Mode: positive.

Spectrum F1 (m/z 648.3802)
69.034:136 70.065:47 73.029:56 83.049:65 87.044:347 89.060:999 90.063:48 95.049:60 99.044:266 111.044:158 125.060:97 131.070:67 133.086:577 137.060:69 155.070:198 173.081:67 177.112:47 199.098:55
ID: Ion C28H58NO15+, likely [M+NH4]+ of C28H54O15; structure open. RT = 2.8 min.
Possible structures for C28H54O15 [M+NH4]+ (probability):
  OCCOCCOCCOCCOCCOCCOC1COC2C(OCCOCCOCCOCCOCCO)COC12 (in silico) (0.14)
  something else (0.86)

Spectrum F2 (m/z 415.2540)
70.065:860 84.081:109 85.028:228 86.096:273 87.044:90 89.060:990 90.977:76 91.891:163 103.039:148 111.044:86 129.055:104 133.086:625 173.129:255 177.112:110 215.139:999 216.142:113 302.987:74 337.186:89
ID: Ion C19H35N4O6+, likely [M+H]+ of C19H34N4O6; structure open. RT = 2.5 min

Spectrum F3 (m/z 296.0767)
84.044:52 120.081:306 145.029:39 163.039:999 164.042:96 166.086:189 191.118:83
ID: Ion C13H14NO7+, likely [M+H]+ of C13H13NO7; structure open. RT = 1.8 min.
Possible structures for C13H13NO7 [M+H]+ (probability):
  N-Caffeoyl-aspartic acid, O=C(O)CC(NC(=O)C=Cc1ccc(O)c(O)c1)C(=O)O (0.46)
  something else (0.54)

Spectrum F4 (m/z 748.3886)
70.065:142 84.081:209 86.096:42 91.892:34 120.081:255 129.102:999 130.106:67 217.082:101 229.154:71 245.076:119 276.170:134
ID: Ion formula C35H54N7O11+; adduct and structure open. RT = 2.7 min

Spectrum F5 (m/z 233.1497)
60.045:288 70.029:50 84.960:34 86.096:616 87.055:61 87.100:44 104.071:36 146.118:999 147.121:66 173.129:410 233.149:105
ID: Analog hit: Serylleucine | CC(C)CC(NC(=O)C(N)CO)C(=O)O | [M+H]+ | delta +14.0157 | +CH2. 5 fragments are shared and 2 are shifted. That gives C10H20N2O4 ([M+H]+). Likely change: one more CH2 (methylated form or homolog). The link is tentative. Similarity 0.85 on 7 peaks. RT = 1.9 min

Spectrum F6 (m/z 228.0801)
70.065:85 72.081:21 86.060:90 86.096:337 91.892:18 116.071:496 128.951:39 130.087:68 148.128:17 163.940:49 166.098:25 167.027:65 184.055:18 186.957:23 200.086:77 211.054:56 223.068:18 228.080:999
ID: Best ion formula, uncertain: C9H14N3O2S+. RT = 1.5 min

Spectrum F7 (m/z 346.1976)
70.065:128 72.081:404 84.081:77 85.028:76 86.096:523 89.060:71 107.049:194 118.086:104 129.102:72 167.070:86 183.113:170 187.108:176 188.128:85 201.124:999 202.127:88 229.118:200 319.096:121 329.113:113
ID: Ion C15H28N3O6+, likely [M+H]+ of C15H27N3O6; structure open. RT = 2.3 min

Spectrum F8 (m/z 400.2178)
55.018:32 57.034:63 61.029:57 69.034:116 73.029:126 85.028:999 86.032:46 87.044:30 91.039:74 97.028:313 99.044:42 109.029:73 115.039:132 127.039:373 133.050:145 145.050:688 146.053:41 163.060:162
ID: Ion C16H34NO10+, likely [M+NH4]+ of C16H30O10; structure open. RT = 2.3 min.
Possible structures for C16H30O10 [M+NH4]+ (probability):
  CC(C)CCOC1OC(COC2OCC(O)C(O)C2O)C(O)C(O)C1O (0.10)
  CCCCCOC1OC(COC2OCC(O)C(O)C2O)C(O)C(O)C1O (in silico) (0.08)
  something else (0.82)

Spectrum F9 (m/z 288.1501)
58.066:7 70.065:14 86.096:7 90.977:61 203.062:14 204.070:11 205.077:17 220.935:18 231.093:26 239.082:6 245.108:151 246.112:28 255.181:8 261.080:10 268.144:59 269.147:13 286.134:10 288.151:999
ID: Ion formula C16H19FN3O+; adduct and structure open. Likely class: Quinolines and derivatives. May be an in-source fragment. RT = 2.5 min

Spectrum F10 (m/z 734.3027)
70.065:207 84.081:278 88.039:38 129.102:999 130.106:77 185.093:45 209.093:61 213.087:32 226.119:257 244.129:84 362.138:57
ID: Ion formula C29H48N7O13S+; adduct and structure open. Likely class: Polypeptides. RT = 1.9 min

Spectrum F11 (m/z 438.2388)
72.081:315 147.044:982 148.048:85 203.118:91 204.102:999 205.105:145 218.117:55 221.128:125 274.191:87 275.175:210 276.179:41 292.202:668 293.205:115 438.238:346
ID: Dicoumaroyl Spermidine, C25H31N3O4, [M+H]+, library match (level 2). SMILES O=C(C=Cc1ccc(O)cc1)NCCCCNCCCNC(=O)C=Cc1ccc(O)cc1. RT = 2.8 min

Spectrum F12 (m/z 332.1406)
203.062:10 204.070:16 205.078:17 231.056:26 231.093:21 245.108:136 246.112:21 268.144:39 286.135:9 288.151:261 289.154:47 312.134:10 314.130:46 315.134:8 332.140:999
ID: Ion formula C17H19FN3O3+; adduct and structure open. Likely class: Quinolines and derivatives. RT = 2.7 min

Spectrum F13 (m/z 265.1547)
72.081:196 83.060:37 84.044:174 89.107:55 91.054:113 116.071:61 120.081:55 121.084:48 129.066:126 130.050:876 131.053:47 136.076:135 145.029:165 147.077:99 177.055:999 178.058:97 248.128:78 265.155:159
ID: Ion formula C14H21N2O3+; adduct and structure open. Likely class: Cinnamic acids and derivatives. RT = 2.0 min

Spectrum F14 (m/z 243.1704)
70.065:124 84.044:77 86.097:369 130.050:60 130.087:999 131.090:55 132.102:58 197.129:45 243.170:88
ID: Ion C12H23N2O3+, likely [M+H]+ of C12H22N2O3; structure open. Likely class: Carboxylic acids and derivatives. RT = 2.4 min

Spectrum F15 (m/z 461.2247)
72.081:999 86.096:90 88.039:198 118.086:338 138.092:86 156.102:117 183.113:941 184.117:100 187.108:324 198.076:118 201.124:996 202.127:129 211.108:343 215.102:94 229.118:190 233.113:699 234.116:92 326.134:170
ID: Ion C19H33N4O9+, likely [M+H]+ of C19H32N4O9; structure open. RT = 1.8 min.
Possible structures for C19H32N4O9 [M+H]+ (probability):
  CC(C)C(NC(=O)C(CC(=O)O)NC(=O)C(NC(=O)C(N)CCC(=O)O)C(C)C)C(=O)O (in silico) (0.17)
  something else (0.83)

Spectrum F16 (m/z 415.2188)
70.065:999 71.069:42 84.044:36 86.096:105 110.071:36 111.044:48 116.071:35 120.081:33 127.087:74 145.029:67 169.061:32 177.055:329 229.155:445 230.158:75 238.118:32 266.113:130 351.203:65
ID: Ion C18H31N4O7+, likely [M+H]+ of C18H30N4O7; structure open. Likely class: Polypeptides. RT = 2.2 min.
Possible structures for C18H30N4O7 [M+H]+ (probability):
  CCC(C)C(NC(=O)C1CCCN1C(=O)CNC(=O)C(N)CCC(=O)O)C(=O)O (in silico) (0.06)
  CC(C)CC(NC(=O)C1CCCN1C(=O)CNC(=O)C(N)CCC(=O)O)C(=O)O (in silico) (0.04)
  something else (0.90)

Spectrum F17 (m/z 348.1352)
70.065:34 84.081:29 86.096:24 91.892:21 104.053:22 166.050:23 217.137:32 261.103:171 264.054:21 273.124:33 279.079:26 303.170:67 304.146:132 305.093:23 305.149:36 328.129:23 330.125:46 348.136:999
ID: Ion C17H19FN3O4+, likely [M+H]+ of C17H18FN3O4; structure open. Likely class: Quinolines and derivatives. RT = 2.6 min.
Possible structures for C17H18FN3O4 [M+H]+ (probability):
  Ofloxacin impurity e, CC1COc2c(N3CCNCC3)c(F)cc3c(=O)c(C(=O)O)cn1c23 (0.45)
  O=C(O)c1cn(C2CC2)c2c(O)c(N3CCNCC3)c(F)cc2c1=O (0.27)
  something else (0.28)

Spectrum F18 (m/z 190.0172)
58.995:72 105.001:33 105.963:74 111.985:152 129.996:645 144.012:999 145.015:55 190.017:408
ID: Ion C6H8NO4S+, likely [M+H]+ of C6H7NO4S; structure open. RT = 1.5 min.
Possible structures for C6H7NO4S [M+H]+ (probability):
  COC(=O)C1=NC(C(=O)O)CS1 (in silico) (0.13)
  Lanthionine ketimine, O=C(O)C1=NC(C(=O)O)CSC1 (0.10)
  O=C(O)CC1N=C(C(=O)O)CS1 (0.09)
  something else (0.68)

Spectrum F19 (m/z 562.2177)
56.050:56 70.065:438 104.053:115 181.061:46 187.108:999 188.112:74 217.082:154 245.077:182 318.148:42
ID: Ion C22H36N5O10S+, likely [M+H]+ of C22H35N5O10S; structure open. Likely class: Polypeptides. RT = 1.5 min.
Possible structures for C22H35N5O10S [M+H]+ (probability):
  CSCCC(NC(=O)C(CCC(=O)O)NC(=O)C(N)CC(=O)O)C(=O)N1CCCC1C(=O)NC(C)C(=O)O (in silico) (0.16)
  something else (0.84)

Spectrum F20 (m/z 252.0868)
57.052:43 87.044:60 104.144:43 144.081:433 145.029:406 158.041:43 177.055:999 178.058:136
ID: Ion C12H14NO5+, likely [M+H]+ of C12H13NO5; structure open. RT = 2.5 min.
Possible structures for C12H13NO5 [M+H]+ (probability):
  N-feruloylglycine, COc1cc(C=CC(=O)NCC(=O)O)ccc1O (0.49)
  something else (0.51)

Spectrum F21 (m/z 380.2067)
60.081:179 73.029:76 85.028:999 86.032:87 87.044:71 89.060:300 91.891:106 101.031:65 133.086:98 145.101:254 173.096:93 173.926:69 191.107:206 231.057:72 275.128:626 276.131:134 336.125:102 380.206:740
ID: Ion C20H30NO6+, likely [M+H]+ of C20H29NO6; structure open. Likely class: Fatty Acyls. RT = 3.0 min.
Possible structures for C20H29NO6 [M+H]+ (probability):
  CC(Cc1ccc(C(C)C(=O)O)cc1)C(=O)OC(CC(=O)[O-])C[N+](C)(C)C (in silico) (0.12)
  CC(Cc1ccc(C(C)C(=O)OC(CC(=O)[O-])C[N+](C)(C)C)cc1)C(=O)O (in silico) (0.06)
  something else (0.82)

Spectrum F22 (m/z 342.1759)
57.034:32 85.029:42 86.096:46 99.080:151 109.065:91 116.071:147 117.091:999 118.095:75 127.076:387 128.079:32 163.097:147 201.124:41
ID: Ion C13H28NO9+, likely [M+NH4]+ of C13H24O9; structure open. Likely class: Fatty Acyls. RT = 2.0 min

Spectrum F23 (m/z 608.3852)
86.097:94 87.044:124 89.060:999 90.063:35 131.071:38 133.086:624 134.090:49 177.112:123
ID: Ion formula C26H58NO14+; adduct and structure open. Likely class: Organooxygen compounds. RT = 2.8 min

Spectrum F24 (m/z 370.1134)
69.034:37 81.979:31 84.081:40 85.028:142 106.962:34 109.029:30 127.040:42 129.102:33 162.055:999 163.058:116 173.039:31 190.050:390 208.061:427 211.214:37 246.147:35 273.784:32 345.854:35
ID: Ion C16H20NO9+, likely [M+H]+ of C16H19NO9; structure open. RT = 1.8 min.
Possible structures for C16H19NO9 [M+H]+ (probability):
  7-hydroxy-2-oxindole-3-acetic acid beta-glucoside, O=C(O)CC1C(=O)Nc2c(OC3OC(CO)C(O)C(O)C3O)cccc21 (0.14)
  something else (0.86)

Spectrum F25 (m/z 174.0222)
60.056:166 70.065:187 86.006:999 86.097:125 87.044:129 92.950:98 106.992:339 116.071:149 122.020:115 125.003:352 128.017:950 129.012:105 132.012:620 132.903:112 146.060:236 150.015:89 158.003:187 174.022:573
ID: Ion formula C6H8NO3S+; adduct and structure open. RT = 1.4 min.
Possible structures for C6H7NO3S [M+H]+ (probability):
  CC(=O)C1=NC(C(=O)O)CS1 (in silico) (0.15)
  7-oxo-4-thia-1-azabicyclo[3.2.0]heptane-2-carboxylic acid, O=C(O)C1CSC2CC(=O)N21 (0.07)
  something else (0.78)

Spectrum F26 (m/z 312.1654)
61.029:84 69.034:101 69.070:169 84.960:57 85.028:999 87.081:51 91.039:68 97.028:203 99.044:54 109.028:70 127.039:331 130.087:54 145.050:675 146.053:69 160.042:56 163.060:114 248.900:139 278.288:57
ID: Ion C12H26NO8+, likely [M+NH4]+ of C12H22O8; structure open. RT = 1.9 min

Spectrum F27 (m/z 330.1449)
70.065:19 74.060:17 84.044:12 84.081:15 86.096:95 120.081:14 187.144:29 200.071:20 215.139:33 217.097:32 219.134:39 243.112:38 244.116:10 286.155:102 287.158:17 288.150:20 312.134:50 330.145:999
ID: Ion C17H20N3O4+, likely [M+H]+ of C17H19N3O4; structure open. RT = 2.2 min.
Possible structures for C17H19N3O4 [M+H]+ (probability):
  O=C(O)c1cn(C2CC2)c2cc(N3CCNCC3)c(O)cc2c1=O (0.13)
  CC1COc2c(N3CCNCC3)ccc3c(=O)c(C(=O)O)cn1c23 (in silico) (0.03)
  something else (0.84)

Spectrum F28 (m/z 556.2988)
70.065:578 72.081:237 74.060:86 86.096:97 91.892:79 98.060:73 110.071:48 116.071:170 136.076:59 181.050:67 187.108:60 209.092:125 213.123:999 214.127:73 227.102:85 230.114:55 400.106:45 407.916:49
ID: Ion C25H42N5O9+, likely [M+H]+ of C25H41N5O9; structure open. Likely class: Polypeptides. RT = 2.3 min.
Possible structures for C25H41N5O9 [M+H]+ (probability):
  CC(=O)NC(C(=O)NC(C(=O)NC(C(=O)N1CCCC1C(=O)N1CCCC1C(=O)O)C(C)C)C(C)O)C(C)O (in silico) (0.20)
  something else (0.80)

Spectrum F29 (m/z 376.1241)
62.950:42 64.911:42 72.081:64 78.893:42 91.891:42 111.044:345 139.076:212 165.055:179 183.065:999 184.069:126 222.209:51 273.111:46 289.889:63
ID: Ion C15H22NO10+, likely [M+NH4]+ of C15H18O10; structure open. RT = 1.4 min

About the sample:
Organism or sample type: Homo sapiens
Mass spectrometer: Q Exactive
Preparation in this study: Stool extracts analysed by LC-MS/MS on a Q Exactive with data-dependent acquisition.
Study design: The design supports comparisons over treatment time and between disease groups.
Time: week 2
Material: feces
Clinical group: Crohn's disease
Title: Untargeted Metabolomics Samples UCSD
